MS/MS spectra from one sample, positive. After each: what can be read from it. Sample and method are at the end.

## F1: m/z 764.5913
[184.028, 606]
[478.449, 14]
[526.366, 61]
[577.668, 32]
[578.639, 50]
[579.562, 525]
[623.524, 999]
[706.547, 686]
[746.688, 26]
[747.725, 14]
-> Unassigned. Observed at 52.1 min.

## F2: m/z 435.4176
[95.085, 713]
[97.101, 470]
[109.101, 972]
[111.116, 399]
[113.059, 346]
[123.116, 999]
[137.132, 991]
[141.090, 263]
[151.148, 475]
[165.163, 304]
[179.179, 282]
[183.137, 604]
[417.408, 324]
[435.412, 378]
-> Composition C29H55O2+; not identified further. Observed at 52.5 min.
Assigned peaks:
95.085 C7H11+
97.101 C7H13+
109.101 C8H13+
111.116 C8H15+
113.059 C6H9O2+
123.116 C9H15+
137.132 C10H17+
141.090 C8H13O2+
151.148 C11H19+
165.163 C12H21+
179.179 C13H23+
183.137 C11H19O2+
417.408 C29H53O+

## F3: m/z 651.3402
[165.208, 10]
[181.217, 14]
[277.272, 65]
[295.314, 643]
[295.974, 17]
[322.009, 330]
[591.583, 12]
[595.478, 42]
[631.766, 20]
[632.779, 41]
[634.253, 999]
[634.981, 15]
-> Not annotated. Observed at 52.7 min.

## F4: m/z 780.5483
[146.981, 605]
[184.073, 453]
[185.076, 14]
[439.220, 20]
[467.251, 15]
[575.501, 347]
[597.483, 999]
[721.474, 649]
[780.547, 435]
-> Ion C42H80NNaO8P+, likely [M+Na]+ of C42H80NO8P; structure open. Class: Glycerophospholipids. Observed at 53.1 min.
Assigned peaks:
146.981 C2H5NaO4P+
721.474 C39H71NaO8P+
780.547 C42H80NNaO8P+ precursor

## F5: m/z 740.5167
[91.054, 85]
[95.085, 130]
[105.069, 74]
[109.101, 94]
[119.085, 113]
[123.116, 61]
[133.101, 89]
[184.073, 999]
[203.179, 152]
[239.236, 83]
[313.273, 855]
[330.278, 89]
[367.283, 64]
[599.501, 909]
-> Composition C41H75NO8P+; not identified further. Observed at 53.9 min.
Assigned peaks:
91.054 C7H7+
95.085 C7H11+
105.069 C8H9+
109.101 C8H13+
119.085 C9H11+
123.116 C9H15+
133.101 C10H13+
184.073 C5H15NO4P+
203.179 C15H23+
239.236 C16H31O+
313.273 C19H37O3+
330.278 C22H36NO+
367.283 C22H39O4+
599.501 C39H67O4+

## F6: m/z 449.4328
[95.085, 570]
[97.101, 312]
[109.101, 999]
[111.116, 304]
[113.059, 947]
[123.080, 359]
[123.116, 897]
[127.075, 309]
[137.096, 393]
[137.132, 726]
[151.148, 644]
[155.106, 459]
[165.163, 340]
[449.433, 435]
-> Best ion formula, uncertain: C30H57O2+. This ion alone may not settle the call. Observed at 54.1 min.
Assigned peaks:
95.085 C7H11+
97.101 C7H13+
109.101 C8H13+
111.116 C8H15+
113.059 C6H9O2+
123.080 C8H11O+
123.116 C9H15+
127.075 C7H11O2+
137.096 C9H13O+
137.132 C10H17+
151.148 C11H19+
155.106 C9H15O2+
165.163 C12H21+
449.433 C30H57O2+ precursor

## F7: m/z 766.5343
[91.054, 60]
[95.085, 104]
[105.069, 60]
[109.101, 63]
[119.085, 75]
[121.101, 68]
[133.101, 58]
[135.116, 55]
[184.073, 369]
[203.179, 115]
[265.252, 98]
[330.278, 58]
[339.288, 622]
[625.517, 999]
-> Composition C43H77NO8P+; not identified further. Observed at 54.5 min.
Assigned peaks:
91.054 C7H7+
95.085 C7H11+
105.069 C8H9+
109.101 C8H13+
119.085 C9H11+
121.101 C9H13+
133.101 C10H13+
135.116 C10H15+
184.073 C5H15NO4P+
203.179 C15H23+
265.252 C18H33O+
330.278 C22H36NO+
339.288 C21H39O3+
625.517 C41H69O4+

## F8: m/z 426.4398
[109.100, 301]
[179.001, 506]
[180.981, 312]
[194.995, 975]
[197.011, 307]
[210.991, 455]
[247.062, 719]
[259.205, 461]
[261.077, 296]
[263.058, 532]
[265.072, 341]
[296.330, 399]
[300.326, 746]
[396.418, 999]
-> Unassigned. Observed at 54.6 min.

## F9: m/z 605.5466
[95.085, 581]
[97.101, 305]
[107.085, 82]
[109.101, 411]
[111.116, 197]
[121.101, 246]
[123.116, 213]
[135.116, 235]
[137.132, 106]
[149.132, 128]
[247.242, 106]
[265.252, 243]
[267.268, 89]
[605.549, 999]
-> Ion C39H73O4+, likely [M+H-H2O]+ of C39H74O5; structure open. Observed at 54.7 min.
Assigned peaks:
95.085 C7H11+
97.101 C7H13+
107.085 C8H11+
109.101 C8H13+
111.116 C8H15+
121.101 C9H13+
123.116 C9H15+
135.116 C10H15+
137.132 C10H17+
149.132 C11H17+
247.242 C18H31+
265.252 C18H33O+
267.268 C18H35O+
605.549 C39H73O4+ precursor

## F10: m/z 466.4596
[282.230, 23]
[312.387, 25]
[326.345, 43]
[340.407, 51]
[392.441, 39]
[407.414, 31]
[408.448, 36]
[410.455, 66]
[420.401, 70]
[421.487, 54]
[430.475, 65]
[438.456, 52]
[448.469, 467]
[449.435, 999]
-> Composition C30H60NO2+; not identified further. Observed at 54.8 min.
Assigned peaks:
449.435 C30H57O2+

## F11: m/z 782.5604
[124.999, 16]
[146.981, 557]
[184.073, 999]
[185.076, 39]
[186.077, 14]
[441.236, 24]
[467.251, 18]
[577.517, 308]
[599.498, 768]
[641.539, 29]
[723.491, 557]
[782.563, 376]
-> Composition C42H82NNaO8P+; not identified further. Observed at 56.3 min.
Assigned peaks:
146.981 C2H5NaO4P+
723.491 C39H73NaO8P+
782.563 C42H82NNaO8P+ precursor

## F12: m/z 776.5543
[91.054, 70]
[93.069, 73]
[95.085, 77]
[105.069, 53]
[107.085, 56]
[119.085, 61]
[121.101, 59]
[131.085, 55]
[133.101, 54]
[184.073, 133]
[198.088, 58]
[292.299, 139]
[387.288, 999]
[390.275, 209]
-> Composition C45H79NO7P+; not identified further. Observed at 56.4 min.
Assigned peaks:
91.054 C7H7+
93.069 C7H9+
95.085 C7H11+
105.069 C8H9+
107.085 C8H11+
119.085 C9H11+
121.101 C9H13+
131.085 C10H11+
133.101 C10H13+
184.073 C5H15NO4P+
198.088 C6H17NO4P+
292.299 C20H38N+
387.288 C25H39O3+
390.275 C20H41NO4P+

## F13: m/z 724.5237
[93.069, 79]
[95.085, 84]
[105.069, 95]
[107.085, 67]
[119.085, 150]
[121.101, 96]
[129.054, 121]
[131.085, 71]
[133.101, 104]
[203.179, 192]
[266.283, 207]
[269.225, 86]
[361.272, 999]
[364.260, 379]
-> Composition C41H75NO7P+; not identified further. Observed at 56.7 min.
Assigned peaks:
93.069 C7H9+
95.085 C7H11+
105.069 C8H9+
107.085 C8H11+
119.085 C9H11+
121.101 C9H13+
129.054 C6H9O3+
131.085 C10H11+
133.101 C10H13+
203.179 C15H23+
266.283 C18H36N+
269.225 C20H29+
361.272 C23H37O3+
364.260 C18H39NO4P+

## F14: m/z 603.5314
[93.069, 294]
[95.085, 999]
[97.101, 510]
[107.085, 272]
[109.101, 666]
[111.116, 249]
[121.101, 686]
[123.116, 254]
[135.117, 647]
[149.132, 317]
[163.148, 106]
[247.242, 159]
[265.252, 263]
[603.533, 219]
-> Ion C39H71O4+, likely [M+H-H2O]+ of C39H72O5; structure open. Observed at 57.3 min.
Assigned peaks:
93.069 C7H9+
95.085 C7H11+
97.101 C7H13+
107.085 C8H11+
109.101 C8H13+
111.116 C8H15+
121.101 C9H13+
123.116 C9H15+
135.117 C10H15+
149.132 C11H17+
163.148 C12H19+
247.242 C18H31+
265.252 C18H33O+
603.533 C39H71O4+ precursor

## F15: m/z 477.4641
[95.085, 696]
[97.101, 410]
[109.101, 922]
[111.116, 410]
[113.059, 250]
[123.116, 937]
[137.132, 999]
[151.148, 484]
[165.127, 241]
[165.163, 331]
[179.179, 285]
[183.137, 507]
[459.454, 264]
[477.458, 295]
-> Composition C32H61O2+; not identified further. Observed at 57.5 min.
Assigned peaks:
95.085 C7H11+
97.101 C7H13+
109.101 C8H13+
111.116 C8H15+
113.059 C6H9O2+
123.116 C9H15+
137.132 C10H17+
151.148 C11H19+
165.127 C11H17O+
165.163 C12H21+
179.179 C13H23+
183.137 C11H19O2+
459.454 C32H59O+

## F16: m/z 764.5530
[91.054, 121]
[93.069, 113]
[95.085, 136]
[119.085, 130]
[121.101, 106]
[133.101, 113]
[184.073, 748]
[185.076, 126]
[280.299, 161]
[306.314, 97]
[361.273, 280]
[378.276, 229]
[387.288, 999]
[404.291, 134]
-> Level 3: PC O-36:6 | C44H78NO7P | [M+H]+. Only the total of carbons and double bonds is known. Observed at 57.6 min.
Assigned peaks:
91.054 C7H7+
93.069 C7H9+
95.085 C7H11+
119.085 C9H11+
121.101 C9H13+
133.101 C10H13+
184.073 C5H15NO4P+
280.299 C19H38N+
306.314 C21H40N+
361.273 C23H37O3+
378.276 C19H41NO4P+
387.288 C25H39O3+
404.291 C21H43NO4P+

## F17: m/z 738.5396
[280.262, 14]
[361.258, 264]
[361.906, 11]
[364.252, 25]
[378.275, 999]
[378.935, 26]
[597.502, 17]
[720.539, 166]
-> Composition C42H77NO7P+; not identified further. Observed at 58.0 min.
Assigned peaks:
378.275 C19H41NO4P+

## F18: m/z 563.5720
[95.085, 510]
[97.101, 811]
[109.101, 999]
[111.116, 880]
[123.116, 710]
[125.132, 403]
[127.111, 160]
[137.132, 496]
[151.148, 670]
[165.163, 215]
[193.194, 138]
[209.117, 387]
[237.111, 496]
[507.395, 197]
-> Ion C38H75O2+, likely [M+H]+ of C38H74O2; structure open. Observed at 58.0 min.
Assigned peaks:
95.085 C7H11+
97.101 C7H13+
109.101 C8H13+
111.116 C8H15+
123.116 C9H15+
125.132 C9H17+
127.111 C8H15O+
137.132 C10H17+
151.148 C11H19+
165.163 C12H21+
193.194 C14H25+

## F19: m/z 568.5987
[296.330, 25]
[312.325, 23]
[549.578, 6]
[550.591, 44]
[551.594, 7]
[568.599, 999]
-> Ion C37H78NO2+, likely [M+H]+ of C37H77NO2; structure open. Observed at 58.0 min.
Candidates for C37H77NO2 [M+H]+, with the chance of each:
1-[2-hydroxyoctadecyl(methyl)amino]octadecan-2-ol, CCCCCCCCCCCCCCCCC(O)CN(C)CC(O)CCCCCCCCCCCCCCCC 0.41
CCCCCCCCCCCCCCCCCC[N+](C)([O-])CC(O)CCCCCCCCCCCCCCCC (in silico) 0.06
none of these 0.53
Assigned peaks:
296.330 C20H42N+
312.325 C20H42NO+
550.591 C37H76NO+
568.599 C37H78NO2+ precursor

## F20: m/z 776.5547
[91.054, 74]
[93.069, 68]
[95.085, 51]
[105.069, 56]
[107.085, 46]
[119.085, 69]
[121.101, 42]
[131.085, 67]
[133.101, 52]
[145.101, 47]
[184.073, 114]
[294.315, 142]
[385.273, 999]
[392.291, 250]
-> Composition C45H79NO7P+; not identified further. Class: Glycerophospholipids. Observed at 58.5 min.
Assigned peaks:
91.054 C7H7+
93.069 C7H9+
95.085 C7H11+
105.069 C8H9+
107.085 C8H11+
119.085 C9H11+
121.101 C9H13+
131.085 C10H11+
133.101 C10H13+
145.101 C11H13+
184.073 C5H15NO4P+
294.315 C20H40N+
385.273 C25H37O3+
392.291 C20H43NO4P+

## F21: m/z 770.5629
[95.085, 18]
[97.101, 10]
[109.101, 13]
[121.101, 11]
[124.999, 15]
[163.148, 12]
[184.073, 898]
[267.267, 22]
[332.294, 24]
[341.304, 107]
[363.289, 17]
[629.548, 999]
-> Composition C43H81NO8P+; not identified further. Class: Glycerophospholipids. Observed at 58.9 min.
Assigned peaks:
184.073 C5H15NO4P+
341.304 C21H41O3+
629.548 C41H73O4+

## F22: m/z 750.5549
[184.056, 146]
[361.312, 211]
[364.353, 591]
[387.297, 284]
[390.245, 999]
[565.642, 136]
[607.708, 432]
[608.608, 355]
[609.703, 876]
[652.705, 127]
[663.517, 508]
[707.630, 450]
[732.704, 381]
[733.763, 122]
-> Unknown. Observed at 59.3 min.

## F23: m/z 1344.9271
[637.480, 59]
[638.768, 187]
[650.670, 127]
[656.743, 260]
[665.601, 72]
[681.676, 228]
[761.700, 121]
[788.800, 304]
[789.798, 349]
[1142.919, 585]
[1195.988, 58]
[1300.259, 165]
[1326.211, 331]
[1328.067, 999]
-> Not annotated. Observed at 59.3 min.

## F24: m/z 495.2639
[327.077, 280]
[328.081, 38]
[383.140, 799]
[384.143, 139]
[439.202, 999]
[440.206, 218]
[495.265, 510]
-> Composition C30H40O4P+; not identified further. Observed at 59.4 min.
Assigned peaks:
327.077 C18H16O4P+
383.140 C22H24O4P+
439.202 C26H32O4P+
495.265 C30H40O4P+ precursor

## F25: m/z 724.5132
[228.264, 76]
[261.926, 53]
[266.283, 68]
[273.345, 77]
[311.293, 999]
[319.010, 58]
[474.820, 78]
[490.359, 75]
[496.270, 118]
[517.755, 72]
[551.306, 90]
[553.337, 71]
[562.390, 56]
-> No confident match or formula. Observed at 59.7 min.

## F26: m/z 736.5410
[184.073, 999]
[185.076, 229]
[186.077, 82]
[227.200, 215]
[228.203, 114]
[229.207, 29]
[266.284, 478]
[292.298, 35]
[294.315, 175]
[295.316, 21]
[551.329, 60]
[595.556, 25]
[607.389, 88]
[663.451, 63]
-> Unknown. Observed at 59.9 min.

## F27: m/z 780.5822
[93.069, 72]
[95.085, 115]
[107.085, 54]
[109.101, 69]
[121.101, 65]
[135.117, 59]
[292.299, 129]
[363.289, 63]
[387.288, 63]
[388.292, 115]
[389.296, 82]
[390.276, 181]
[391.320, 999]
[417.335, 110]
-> Ion C45H83NO7P+, likely [M+H]+ of C45H82NO7P; structure open. Observed at 60.2 min.
Assigned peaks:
93.069 C7H9+
95.085 C7H11+
107.085 C8H11+
109.101 C8H13+
121.101 C9H13+
135.117 C10H15+
292.299 C20H38N+
363.289 C23H39O3+
387.288 C25H39O3+
390.276 C20H41NO4P+
391.320 C25H43O3+
417.335 C27H45O3+

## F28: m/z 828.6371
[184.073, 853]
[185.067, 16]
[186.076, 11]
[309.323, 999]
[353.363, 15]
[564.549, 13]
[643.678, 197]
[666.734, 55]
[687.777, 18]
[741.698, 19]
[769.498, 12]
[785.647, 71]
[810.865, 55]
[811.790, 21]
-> Unassigned. Observed at 60.8 min.

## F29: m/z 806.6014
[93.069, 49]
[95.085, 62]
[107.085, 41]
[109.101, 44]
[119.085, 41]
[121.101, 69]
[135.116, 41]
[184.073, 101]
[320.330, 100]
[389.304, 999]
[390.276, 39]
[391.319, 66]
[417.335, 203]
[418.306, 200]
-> Composition C47H85NO7P+; not identified further. Class: Glycerophospholipids. Observed at 61.0 min.
Assigned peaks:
93.069 C7H9+
95.085 C7H11+
107.085 C8H11+
109.101 C8H13+
119.085 C9H11+
121.101 C9H13+
135.116 C10H15+
184.073 C5H15NO4P+
320.330 C22H42N+
389.304 C25H41O3+
391.319 C25H43O3+
417.335 C27H45O3+
418.306 C22H45NO4P+

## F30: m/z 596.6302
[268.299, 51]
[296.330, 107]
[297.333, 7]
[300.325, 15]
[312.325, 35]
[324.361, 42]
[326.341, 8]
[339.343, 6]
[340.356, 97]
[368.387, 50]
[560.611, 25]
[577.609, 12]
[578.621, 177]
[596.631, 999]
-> Ion C39H82NO2+, likely [M+H]+ of C39H81NO2; structure open. Observed at 61.2 min.
Assigned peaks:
268.299 C18H38N+
296.330 C20H42N+
300.325 C19H42NO+
312.325 C20H42NO+
324.361 C22H46N+
326.341 C21H44NO+
340.356 C22H46NO+
368.387 C24H50NO+
560.611 C39H78N+
578.621 C39H80NO+
596.631 C39H82NO2+ precursor

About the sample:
Organism or sample type: Homo sapiens
MS platform: LTQ Orbitrap Velos
Study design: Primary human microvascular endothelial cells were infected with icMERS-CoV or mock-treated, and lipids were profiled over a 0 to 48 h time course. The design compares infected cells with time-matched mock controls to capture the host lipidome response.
Run details: method: lipidomics, positive mode, HSS T3 column, LTQ Orbitrap Velos; time: 48 h; extract: MPLEx chloroform phase (lipids); treatment: mock infection; material: primary human microvascular endothelial cells
Project: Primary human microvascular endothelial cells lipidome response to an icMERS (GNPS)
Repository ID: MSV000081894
